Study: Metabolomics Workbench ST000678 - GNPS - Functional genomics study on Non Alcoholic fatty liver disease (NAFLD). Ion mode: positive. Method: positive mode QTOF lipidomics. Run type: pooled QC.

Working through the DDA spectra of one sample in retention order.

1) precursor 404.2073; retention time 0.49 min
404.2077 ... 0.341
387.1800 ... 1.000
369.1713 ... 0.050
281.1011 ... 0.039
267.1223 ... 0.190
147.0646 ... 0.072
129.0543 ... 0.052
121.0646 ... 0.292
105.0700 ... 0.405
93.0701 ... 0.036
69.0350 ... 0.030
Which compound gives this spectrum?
Ion C22H30NO6+, likely [M+NH4]+ of C22H26O6; structure open. Estimated probability 0.99.
Possible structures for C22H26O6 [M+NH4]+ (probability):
Cc1ccc(C2OC3COC(c4ccc(C)cc4)OC3C(C(O)CO)O2)cc1 (0.47)
Cc1cccc(C2OC3COC(c4cccc(C)c4)OC3C(C(O)CO)O2)c1 (0.06)
Cc1ccccc1C1OC2COC(c3ccccc3C)OC2C(C(O)CO)O1 (0.05)
Cc1ccc(C2OCC(C3OC(c4ccc(C)cc4)OC3C(O)CO)O2)cc1 (0.04)
other (0.38)

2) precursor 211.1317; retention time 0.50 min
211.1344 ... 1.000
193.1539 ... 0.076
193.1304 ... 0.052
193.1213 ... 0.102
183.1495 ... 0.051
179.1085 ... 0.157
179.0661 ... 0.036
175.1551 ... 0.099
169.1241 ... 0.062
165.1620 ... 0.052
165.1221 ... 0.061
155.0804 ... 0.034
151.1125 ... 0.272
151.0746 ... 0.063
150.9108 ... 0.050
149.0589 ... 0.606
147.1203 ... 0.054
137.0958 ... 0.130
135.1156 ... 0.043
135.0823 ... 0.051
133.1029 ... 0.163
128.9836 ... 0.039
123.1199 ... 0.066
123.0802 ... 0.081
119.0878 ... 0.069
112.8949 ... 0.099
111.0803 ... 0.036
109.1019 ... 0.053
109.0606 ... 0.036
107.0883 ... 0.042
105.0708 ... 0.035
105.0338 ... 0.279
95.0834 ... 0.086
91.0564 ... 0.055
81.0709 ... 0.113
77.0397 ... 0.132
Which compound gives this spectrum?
Composition C12H19O3+; not identified further. Estimated probability 0.95.
Possible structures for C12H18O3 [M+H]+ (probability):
COC(=O)CC1(C)C2CCC1(C)C(=O)C2 (0.04)
methyl 2-[2-[(Z)-but-2-enyl]-4-oxocyclopentyl]acetate, CC=CCC1CC(=O)CC1CC(=O)OC (0.04)
Jasmonic acid, CCC=CCC1C(=O)CCC1CC(=O)O (0.04)
other (0.88)

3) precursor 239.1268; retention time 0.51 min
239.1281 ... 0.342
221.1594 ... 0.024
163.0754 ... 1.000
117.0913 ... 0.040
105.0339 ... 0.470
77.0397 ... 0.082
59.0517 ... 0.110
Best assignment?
Fragment formulas: 163.0754 C10H11O2+, 105.0339 C7H5O+. Ion C13H19O4+, likely [M+H]+ of C13H18O4; structure open. Likely class: Benzene and substituted derivatives. Estimated probability 0.97.
Possible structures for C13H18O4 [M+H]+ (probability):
1-(2-hydroxypropoxy)propan-2-yl benzoate, CC(O)COCC(C)OC(=O)c1ccccc1 (0.30)
3-(3-hydroxypropoxy)propyl benzoate, O=C(OCCCOCCCO)c1ccccc1 (0.12)
2-(2-hydroxypropoxy)propyl benzoate, CC(O)COC(C)COC(=O)c1ccccc1 (0.06)
1-(1-hydroxypropan-2-yloxy)propan-2-yl benzoate, CC(CO)OCC(C)OC(=O)c1ccccc1 (0.06)
2-(1-hydroxypropan-2-yloxy)propyl benzoate, CC(CO)OC(C)COC(=O)c1ccccc1 (0.03)
other (0.43)
